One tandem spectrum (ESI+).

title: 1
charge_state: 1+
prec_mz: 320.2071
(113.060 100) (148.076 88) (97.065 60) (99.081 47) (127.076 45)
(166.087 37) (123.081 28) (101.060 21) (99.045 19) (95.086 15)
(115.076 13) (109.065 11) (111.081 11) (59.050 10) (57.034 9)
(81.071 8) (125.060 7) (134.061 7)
Ion formula C15H30NO6+; adduct and structure open. (p = 1.00). Eluted at 687 s.
Peak formulas, by exact mass: 57.034 C3H5O+ | 59.050 C3H7O+ | 81.071 C6H9+ | 95.086 C7H11+ | 97.065 C6H9O+ | 99.045 C5H7O2+ | 99.081 C6H11O+ | 101.060 C5H9O2+ | 109.065 C7H9O+ | 111.081 C7H11O+ | 113.060 C6H9O2+ | 115.076 C6H11O2+ | 123.081 C8H11O+ | 125.060 C7H9O2+ | 127.076 C7H11O2+ | 166.087 C9H12NO2+

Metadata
Source given for the study: environmental samples
Method: hydroxyl derivatization
Material: fracking fluid
Data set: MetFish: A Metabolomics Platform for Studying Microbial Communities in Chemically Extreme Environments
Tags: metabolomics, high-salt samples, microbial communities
